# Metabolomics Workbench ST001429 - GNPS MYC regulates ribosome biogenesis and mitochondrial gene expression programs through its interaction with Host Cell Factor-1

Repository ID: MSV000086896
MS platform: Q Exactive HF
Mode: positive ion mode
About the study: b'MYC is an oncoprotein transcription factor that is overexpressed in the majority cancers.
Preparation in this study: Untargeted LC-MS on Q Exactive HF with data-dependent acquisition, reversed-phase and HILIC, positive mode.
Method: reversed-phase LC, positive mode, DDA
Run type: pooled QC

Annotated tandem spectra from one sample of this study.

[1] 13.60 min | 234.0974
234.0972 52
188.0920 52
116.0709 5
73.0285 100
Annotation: The ion is C9H16NO6+. (p = 0.99).
Peak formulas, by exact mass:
  234.0972 = C9H16NO6+ precursor
  188.0920 = C8H14NO4+
  116.0709 = C5H10NO2+
  73.0285 = C3H5O2+
Candidates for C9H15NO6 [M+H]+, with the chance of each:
  2-[bis(2-formyloxyethyl)amino]ethyl formate, O=COCCN(CCOC=O)CCOC=O, p=0.42
  3-[bis(2-formyloxyethyl)amino]propanoic acid, O=COCCN(CCOC=O)CCC(=O)O, p=0.05
  3-[bis(2-carboxyethyl)amino]propanoic acid, O=C(O)CCN(CCC(=O)O)CCC(=O)O, p=0.04
  something else, p=0.49

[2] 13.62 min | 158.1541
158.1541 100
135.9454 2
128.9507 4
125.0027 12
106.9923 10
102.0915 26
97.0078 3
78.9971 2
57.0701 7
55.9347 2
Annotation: The ion is C9H20NO+. (p = 1.00).
Peak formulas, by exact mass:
  158.1541 = C9H20NO+ precursor
  102.0915 = C5H12NO+
  57.0701 = C4H9+

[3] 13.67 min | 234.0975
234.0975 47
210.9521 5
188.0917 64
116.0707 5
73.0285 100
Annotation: The ion is C9H16NO6+. Likely class: Carboxylic acids and derivatives. (p = 0.99).
Peak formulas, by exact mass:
  234.0975 = C9H16NO6+ precursor
  188.0917 = C8H14NO4+
  116.0707 = C5H10NO2+
  73.0285 = C3H5O2+
Candidates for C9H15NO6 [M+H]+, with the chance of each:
  2-[bis(2-formyloxyethyl)amino]ethyl formate, O=COCCN(CCOC=O)CCOC=O, p=0.42
  3-[bis(2-formyloxyethyl)amino]propanoic acid, O=COCCN(CCOC=O)CCC(=O)O, p=0.05
  3-[bis(2-carboxyethyl)amino]propanoic acid, O=C(O)CCN(CCC(=O)O)CCC(=O)O, p=0.04
  something else, p=0.49

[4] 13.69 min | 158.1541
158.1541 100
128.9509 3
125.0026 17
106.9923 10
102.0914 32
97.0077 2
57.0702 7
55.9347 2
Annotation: The ion is C9H20NO+. (p = 1.00).
Peak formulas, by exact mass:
  158.1541 = C9H20NO+ precursor
  102.0914 = C5H12NO+
  57.0702 = C4H9+

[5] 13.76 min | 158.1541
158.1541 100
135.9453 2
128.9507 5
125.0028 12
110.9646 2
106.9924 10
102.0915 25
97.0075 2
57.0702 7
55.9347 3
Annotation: The ion is C9H20NO+. (p = 1.00).
Peak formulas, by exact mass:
  158.1541 = C9H20NO+ precursor
  102.0915 = C5H12NO+
  57.0702 = C4H9+

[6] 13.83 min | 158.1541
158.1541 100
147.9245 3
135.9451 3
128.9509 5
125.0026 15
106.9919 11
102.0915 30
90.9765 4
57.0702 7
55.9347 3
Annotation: The ion is C9H20NO+. (p = 1.00).
Peak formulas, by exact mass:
  158.1541 = C9H20NO+ precursor
  102.0915 = C5H12NO+
  57.0702 = C4H9+

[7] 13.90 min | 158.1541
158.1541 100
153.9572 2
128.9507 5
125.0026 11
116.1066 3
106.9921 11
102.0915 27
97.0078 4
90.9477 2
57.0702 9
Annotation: The ion is C9H20NO+. (p = 1.00).
Peak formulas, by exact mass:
  158.1541 = C9H20NO+ precursor
  116.1066 = C6H14NO+
  102.0915 = C5H12NO+
  57.0702 = C4H9+

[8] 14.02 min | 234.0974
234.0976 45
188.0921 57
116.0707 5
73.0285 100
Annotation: The ion is C9H16NO6+. Likely class: Carboxylic acids and derivatives. (p = 0.99).
Peak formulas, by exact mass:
  234.0976 = C9H16NO6+ precursor
  188.0921 = C8H14NO4+
  116.0707 = C5H10NO2+
  73.0285 = C3H5O2+
Candidates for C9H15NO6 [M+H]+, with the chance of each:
  2-[bis(2-formyloxyethyl)amino]ethyl formate, O=COCCN(CCOC=O)CCOC=O, p=0.42
  3-[bis(2-formyloxyethyl)amino]propanoic acid, O=COCCN(CCOC=O)CCC(=O)O, p=0.05
  3-[bis(2-carboxyethyl)amino]propanoic acid, O=C(O)CCN(CCC(=O)O)CCC(=O)O, p=0.04
  something else, p=0.49

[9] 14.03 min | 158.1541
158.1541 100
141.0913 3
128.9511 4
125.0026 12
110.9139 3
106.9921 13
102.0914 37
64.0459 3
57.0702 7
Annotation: The ion is C9H20NO+. (p = 1.00).
Peak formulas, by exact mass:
  158.1541 = C9H20NO+ precursor
  102.0914 = C5H12NO+
  57.0702 = C4H9+

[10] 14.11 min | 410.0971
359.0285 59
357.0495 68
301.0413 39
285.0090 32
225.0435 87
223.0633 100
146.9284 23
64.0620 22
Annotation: Unassigned.

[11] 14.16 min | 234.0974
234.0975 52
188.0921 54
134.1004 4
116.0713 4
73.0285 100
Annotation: The ion is C9H16NO6+. (p = 0.99).
Peak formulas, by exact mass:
  234.0975 = C9H16NO6+ precursor
  188.0921 = C8H14NO4+
  116.0713 = C5H10NO2+
  73.0285 = C3H5O2+
Candidates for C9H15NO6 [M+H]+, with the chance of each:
  2-[bis(2-formyloxyethyl)amino]ethyl formate, O=COCCN(CCOC=O)CCOC=O, p=0.42
  3-[bis(2-formyloxyethyl)amino]propanoic acid, O=COCCN(CCOC=O)CCC(=O)O, p=0.05
  3-[bis(2-carboxyethyl)amino]propanoic acid, O=C(O)CCN(CCC(=O)O)CCC(=O)O, p=0.04
  something else, p=0.49

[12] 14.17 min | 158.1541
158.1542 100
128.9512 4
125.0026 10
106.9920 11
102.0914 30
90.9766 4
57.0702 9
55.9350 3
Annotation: The ion is C9H20NO+. (p = 1.00).
Peak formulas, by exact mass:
  158.1542 = C9H20NO+ precursor
  102.0914 = C5H12NO+
  57.0702 = C4H9+

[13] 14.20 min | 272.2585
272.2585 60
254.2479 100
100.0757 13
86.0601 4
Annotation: Ion C16H34NO2+, likely [M+H]+ of C16H33NO2; structure open. (p = 0.81).
Peak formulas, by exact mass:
  272.2585 = C16H34NO2+ precursor
  254.2479 = C16H32NO+
  100.0757 = C5H10NO+
  86.0601 = C4H8NO+
Candidates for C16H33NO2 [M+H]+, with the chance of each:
  CCCCCCCCCCCCN1CCOC(O)C1 (in silico), p=0.11
  something else, p=0.89

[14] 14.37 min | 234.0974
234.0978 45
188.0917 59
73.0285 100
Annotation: The ion is C9H16NO6+. Likely class: Carboxylic acids and derivatives. (p = 0.99).
Peak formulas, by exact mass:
  234.0978 = C9H16NO6+ precursor
  188.0917 = C8H14NO4+
  73.0285 = C3H5O2+
Candidates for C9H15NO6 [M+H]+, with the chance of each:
  2-[bis(2-formyloxyethyl)amino]ethyl formate, O=COCCN(CCOC=O)CCOC=O, p=0.42
  3-[bis(2-formyloxyethyl)amino]propanoic acid, O=COCCN(CCOC=O)CCC(=O)O, p=0.05
  3-[bis(2-carboxyethyl)amino]propanoic acid, O=C(O)CCN(CCC(=O)O)CCC(=O)O, p=0.04
  something else, p=0.49

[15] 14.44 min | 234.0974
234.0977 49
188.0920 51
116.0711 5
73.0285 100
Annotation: The ion is C9H16NO6+. Likely class: Carboxylic acids and derivatives. (p = 0.99).
Peak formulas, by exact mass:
  234.0977 = C9H16NO6+ precursor
  188.0920 = C8H14NO4+
  116.0711 = C5H10NO2+
  73.0285 = C3H5O2+
Candidates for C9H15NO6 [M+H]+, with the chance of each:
  2-[bis(2-formyloxyethyl)amino]ethyl formate, O=COCCN(CCOC=O)CCOC=O, p=0.42
  3-[bis(2-formyloxyethyl)amino]propanoic acid, O=COCCN(CCOC=O)CCC(=O)O, p=0.05
  3-[bis(2-carboxyethyl)amino]propanoic acid, O=C(O)CCN(CCC(=O)O)CCC(=O)O, p=0.04
  something else, p=0.49

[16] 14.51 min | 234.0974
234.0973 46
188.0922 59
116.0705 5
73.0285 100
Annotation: The ion is C9H16NO6+. (p = 0.99).
Peak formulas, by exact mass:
  234.0973 = C9H16NO6+ precursor
  188.0922 = C8H14NO4+
  116.0705 = C5H10NO2+
  73.0285 = C3H5O2+
Candidates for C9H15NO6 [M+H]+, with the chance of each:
  2-[bis(2-formyloxyethyl)amino]ethyl formate, O=COCCN(CCOC=O)CCOC=O, p=0.42
  3-[bis(2-formyloxyethyl)amino]propanoic acid, O=COCCN(CCOC=O)CCC(=O)O, p=0.05
  3-[bis(2-carboxyethyl)amino]propanoic acid, O=C(O)CCN(CCC(=O)O)CCC(=O)O, p=0.04
  something else, p=0.49

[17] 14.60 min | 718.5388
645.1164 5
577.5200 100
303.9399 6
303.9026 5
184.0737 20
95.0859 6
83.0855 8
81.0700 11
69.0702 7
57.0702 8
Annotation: The ion is C39H77NO8P+. (p = 0.99).
Peak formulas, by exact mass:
  577.5200 = C37H69O4+
  184.0737 = C5H15NO4P+
  95.0859 = C7H11+
  83.0855 = C6H11+
  81.0700 = C6H9+
  69.0702 = C5H9+
  57.0702 = C4H9+

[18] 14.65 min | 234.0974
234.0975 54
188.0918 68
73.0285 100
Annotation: The ion is C9H16NO6+. (p = 0.99).
Peak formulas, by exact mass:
  234.0975 = C9H16NO6+ precursor
  188.0918 = C8H14NO4+
  73.0285 = C3H5O2+
Candidates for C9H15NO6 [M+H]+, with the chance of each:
  2-[bis(2-formyloxyethyl)amino]ethyl formate, O=COCCN(CCOC=O)CCOC=O, p=0.42
  3-[bis(2-formyloxyethyl)amino]propanoic acid, O=COCCN(CCOC=O)CCC(=O)O, p=0.05
  3-[bis(2-carboxyethyl)amino]propanoic acid, O=C(O)CCN(CCC(=O)O)CCC(=O)O, p=0.04
  something else, p=0.49

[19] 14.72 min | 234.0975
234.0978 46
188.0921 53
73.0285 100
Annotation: The ion is C9H16NO6+. (p = 0.99).
Peak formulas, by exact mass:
  234.0978 = C9H16NO6+ precursor
  188.0921 = C8H14NO4+
  73.0285 = C3H5O2+
Candidates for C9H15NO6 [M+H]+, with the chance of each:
  2-[bis(2-formyloxyethyl)amino]ethyl formate, O=COCCN(CCOC=O)CCOC=O, p=0.42
  3-[bis(2-formyloxyethyl)amino]propanoic acid, O=COCCN(CCOC=O)CCC(=O)O, p=0.05
  3-[bis(2-carboxyethyl)amino]propanoic acid, O=C(O)CCN(CCC(=O)O)CCC(=O)O, p=0.04
  something else, p=0.49

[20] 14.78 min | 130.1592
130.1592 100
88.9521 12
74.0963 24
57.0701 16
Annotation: The ion is C8H20N+. Likely class: Organonitrogen compounds. (p = 1.00).
Peak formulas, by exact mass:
  130.1592 = C8H20N+ precursor
  74.0963 = C4H12N+
  57.0701 = C4H9+

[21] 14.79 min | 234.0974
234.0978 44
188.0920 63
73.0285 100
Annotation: The ion is C9H16NO6+. (p = 0.99).
Peak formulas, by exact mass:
  234.0978 = C9H16NO6+ precursor
  188.0920 = C8H14NO4+
  73.0285 = C3H5O2+
Candidates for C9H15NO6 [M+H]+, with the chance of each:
  2-[bis(2-formyloxyethyl)amino]ethyl formate, O=COCCN(CCOC=O)CCOC=O, p=0.42
  3-[bis(2-formyloxyethyl)amino]propanoic acid, O=COCCN(CCOC=O)CCC(=O)O, p=0.05
  3-[bis(2-carboxyethyl)amino]propanoic acid, O=C(O)CCN(CCC(=O)O)CCC(=O)O, p=0.04
  something else, p=0.49

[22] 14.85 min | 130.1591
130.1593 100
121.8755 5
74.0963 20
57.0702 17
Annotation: The ion is C8H20N+. (p = 1.00).
Peak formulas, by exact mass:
  130.1593 = C8H20N+ precursor
  74.0963 = C4H12N+
  57.0702 = C4H9+

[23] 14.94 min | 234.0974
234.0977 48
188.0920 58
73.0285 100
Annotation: The ion is C9H16NO6+. (p = 0.99).
Peak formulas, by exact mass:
  234.0977 = C9H16NO6+ precursor
  188.0920 = C8H14NO4+
  73.0285 = C3H5O2+
Candidates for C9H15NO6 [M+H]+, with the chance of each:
  2-[bis(2-formyloxyethyl)amino]ethyl formate, O=COCCN(CCOC=O)CCOC=O, p=0.42
  3-[bis(2-formyloxyethyl)amino]propanoic acid, O=COCCN(CCOC=O)CCC(=O)O, p=0.05
  3-[bis(2-carboxyethyl)amino]propanoic acid, O=C(O)CCN(CCC(=O)O)CCC(=O)O, p=0.04
  something else, p=0.49

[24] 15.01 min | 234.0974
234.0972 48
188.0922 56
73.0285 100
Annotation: Ion C9H16NO6+, likely [M+H]+ of C9H15NO6; structure open. (p = 0.80).
Peak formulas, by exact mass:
  234.0972 = C9H16NO6+ precursor
  188.0922 = C8H14NO4+
  73.0285 = C3H5O2+

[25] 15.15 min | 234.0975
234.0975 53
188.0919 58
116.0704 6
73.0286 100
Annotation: The ion is C9H16NO6+. (p = 0.99).
Peak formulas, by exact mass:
  234.0975 = C9H16NO6+ precursor
  188.0919 = C8H14NO4+
  116.0704 = C5H10NO2+
  73.0286 = C3H5O2+
Candidates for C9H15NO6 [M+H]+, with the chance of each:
  2-[bis(2-formyloxyethyl)amino]ethyl formate, O=COCCN(CCOC=O)CCOC=O, p=0.42
  3-[bis(2-formyloxyethyl)amino]propanoic acid, O=COCCN(CCOC=O)CCC(=O)O, p=0.05
  3-[bis(2-carboxyethyl)amino]propanoic acid, O=C(O)CCN(CCC(=O)O)CCC(=O)O, p=0.04
  something else, p=0.49

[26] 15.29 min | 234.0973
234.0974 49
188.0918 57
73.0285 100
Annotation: The ion is C9H16NO6+. (p = 0.99).
Peak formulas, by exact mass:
  234.0974 = C9H16NO6+ precursor
  188.0918 = C8H14NO4+
  73.0285 = C3H5O2+
Candidates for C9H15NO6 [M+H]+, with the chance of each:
  2-[bis(2-formyloxyethyl)amino]ethyl formate, O=COCCN(CCOC=O)CCOC=O, p=0.42
  3-[bis(2-formyloxyethyl)amino]propanoic acid, O=COCCN(CCOC=O)CCC(=O)O, p=0.05
  3-[bis(2-carboxyethyl)amino]propanoic acid, O=C(O)CCN(CCC(=O)O)CCC(=O)O, p=0.04
  something else, p=0.49

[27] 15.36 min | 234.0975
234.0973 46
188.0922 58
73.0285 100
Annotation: The ion is C9H16NO6+. (p = 0.99).
Peak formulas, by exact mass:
  234.0973 = C9H16NO6+ precursor
  188.0922 = C8H14NO4+
  73.0285 = C3H5O2+
Candidates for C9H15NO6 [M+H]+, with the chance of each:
  2-[bis(2-formyloxyethyl)amino]ethyl formate, O=COCCN(CCOC=O)CCOC=O, p=0.42
  3-[bis(2-formyloxyethyl)amino]propanoic acid, O=COCCN(CCOC=O)CCC(=O)O, p=0.05
  3-[bis(2-carboxyethyl)amino]propanoic acid, O=C(O)CCN(CCC(=O)O)CCC(=O)O, p=0.04
  something else, p=0.49

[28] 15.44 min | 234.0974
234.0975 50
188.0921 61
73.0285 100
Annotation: The ion is C9H16NO6+. Likely class: Carboxylic acids and derivatives. (p = 0.99).
Peak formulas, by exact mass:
  234.0975 = C9H16NO6+ precursor
  188.0921 = C8H14NO4+
  73.0285 = C3H5O2+
Candidates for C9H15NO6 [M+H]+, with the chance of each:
  2-[bis(2-formyloxyethyl)amino]ethyl formate, O=COCCN(CCOC=O)CCOC=O, p=0.42
  3-[bis(2-formyloxyethyl)amino]propanoic acid, O=COCCN(CCOC=O)CCC(=O)O, p=0.05
  3-[bis(2-carboxyethyl)amino]propanoic acid, O=C(O)CCN(CCC(=O)O)CCC(=O)O, p=0.04
  something else, p=0.49

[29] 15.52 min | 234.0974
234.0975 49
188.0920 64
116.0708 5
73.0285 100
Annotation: The ion is C9H16NO6+. (p = 0.99).
Peak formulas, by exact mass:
  234.0975 = C9H16NO6+ precursor
  188.0920 = C8H14NO4+
  116.0708 = C5H10NO2+
  73.0285 = C3H5O2+
Candidates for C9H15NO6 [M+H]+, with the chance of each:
  2-[bis(2-formyloxyethyl)amino]ethyl formate, O=COCCN(CCOC=O)CCOC=O, p=0.42
  3-[bis(2-formyloxyethyl)amino]propanoic acid, O=COCCN(CCOC=O)CCC(=O)O, p=0.05
  3-[bis(2-carboxyethyl)amino]propanoic acid, O=C(O)CCN(CCC(=O)O)CCC(=O)O, p=0.04
  something else, p=0.49

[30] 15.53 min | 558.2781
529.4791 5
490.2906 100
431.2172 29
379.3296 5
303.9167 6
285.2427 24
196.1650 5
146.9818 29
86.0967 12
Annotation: Not annotated.

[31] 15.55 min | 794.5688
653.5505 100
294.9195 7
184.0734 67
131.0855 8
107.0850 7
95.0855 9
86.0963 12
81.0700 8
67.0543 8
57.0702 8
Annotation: The ion is C45H81NO8P+. (p = 0.95).
Peak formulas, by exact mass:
  653.5505 = C43H73O4+
  184.0734 = C5H15NO4P+
  131.0855 = C10H11+
  107.0850 = C8H11+
  95.0855 = C7H11+
  86.0963 = C5H12N+
  81.0700 = C6H9+
  67.0543 = C5H7+
  57.0702 = C4H9+

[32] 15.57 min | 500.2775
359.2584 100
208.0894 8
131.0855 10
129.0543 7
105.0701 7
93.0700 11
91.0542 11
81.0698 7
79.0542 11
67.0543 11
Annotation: Level 3: LPE 20:5 | C25H42NO7P | [M+H]+.
Peak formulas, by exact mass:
  359.2584 = C23H35O3+
  131.0855 = C10H11+
  129.0543 = C6H9O3+
  105.0701 = C8H9+
  93.0700 = C7H9+
  91.0542 = C7H7+
  81.0698 = C6H9+
  79.0542 = C6H7+
  67.0543 = C5H7+

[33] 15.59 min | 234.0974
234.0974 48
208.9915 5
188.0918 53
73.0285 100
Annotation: The ion is C9H16NO6+. (p = 0.99).
Peak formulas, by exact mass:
  234.0974 = C9H16NO6+ precursor
  188.0918 = C8H14NO4+
  73.0285 = C3H5O2+
Candidates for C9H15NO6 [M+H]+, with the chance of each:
  2-[bis(2-formyloxyethyl)amino]ethyl formate, O=COCCN(CCOC=O)CCOC=O, p=0.42
  3-[bis(2-formyloxyethyl)amino]propanoic acid, O=COCCN(CCOC=O)CCC(=O)O, p=0.05
  3-[bis(2-carboxyethyl)amino]propanoic acid, O=C(O)CCN(CCC(=O)O)CCC(=O)O, p=0.04
  something else, p=0.49

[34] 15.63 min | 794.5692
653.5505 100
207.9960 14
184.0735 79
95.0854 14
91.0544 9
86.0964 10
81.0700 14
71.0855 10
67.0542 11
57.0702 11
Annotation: The ion is C45H81NO8P+. Likely class: Glycerophospholipids. (p = 0.95).
Peak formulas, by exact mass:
  653.5505 = C43H73O4+
  184.0735 = C5H15NO4P+
  95.0854 = C7H11+
  91.0544 = C7H7+
  86.0964 = C5H12N+
  81.0700 = C6H9+
  71.0855 = C5H11+
  67.0542 = C5H7+
  57.0702 = C4H9+

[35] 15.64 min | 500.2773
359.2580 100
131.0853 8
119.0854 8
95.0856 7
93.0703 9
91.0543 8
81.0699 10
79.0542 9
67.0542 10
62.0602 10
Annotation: Level 3: LPE 20:5 | C25H42NO7P | [M+H]+.
Peak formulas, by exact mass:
  359.2580 = C23H35O3+
  131.0853 = C10H11+
  119.0854 = C9H11+
  95.0856 = C7H11+
  93.0703 = C7H9+
  91.0543 = C7H7+
  81.0699 = C6H9+
  79.0542 = C6H7+
  67.0542 = C5H7+
  62.0602 = C2H8NO+

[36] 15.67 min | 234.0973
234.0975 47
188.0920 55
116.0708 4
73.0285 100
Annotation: The ion is C9H16NO6+. (p = 0.99).
Peak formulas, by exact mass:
  234.0975 = C9H16NO6+ precursor
  188.0920 = C8H14NO4+
  116.0708 = C5H10NO2+
  73.0285 = C3H5O2+
Candidates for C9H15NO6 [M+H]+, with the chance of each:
  2-[bis(2-formyloxyethyl)amino]ethyl formate, O=COCCN(CCOC=O)CCOC=O, p=0.42
  3-[bis(2-formyloxyethyl)amino]propanoic acid, O=COCCN(CCOC=O)CCC(=O)O, p=0.05
  3-[bis(2-carboxyethyl)amino]propanoic acid, O=C(O)CCN(CCC(=O)O)CCC(=O)O, p=0.04
  something else, p=0.49

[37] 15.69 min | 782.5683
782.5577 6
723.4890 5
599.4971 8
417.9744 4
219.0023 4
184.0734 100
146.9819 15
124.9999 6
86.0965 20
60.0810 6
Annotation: The ion is C42H82NNaO8P+. (p = 0.95).
Peak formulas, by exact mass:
  219.0023 = C5H9NaO6P+
  146.9819 = C2H5NaO4P+
  86.0965 = C5H12N+
  60.0810 = C3H10N+

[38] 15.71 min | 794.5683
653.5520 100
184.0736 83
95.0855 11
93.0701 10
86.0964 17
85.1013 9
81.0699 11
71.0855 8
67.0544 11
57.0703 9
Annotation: The ion is C45H81NO8P+. Likely class: Glycerophospholipids. (p = 1.00).
Peak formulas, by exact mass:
  653.5520 = C43H73O4+
  184.0736 = C5H15NO4P+
  95.0855 = C7H11+
  93.0701 = C7H9+
  86.0964 = C5H12N+
  85.1013 = C6H13+
  81.0699 = C6H9+
  71.0855 = C5H11+
  67.0544 = C5H7+
  57.0703 = C4H9+
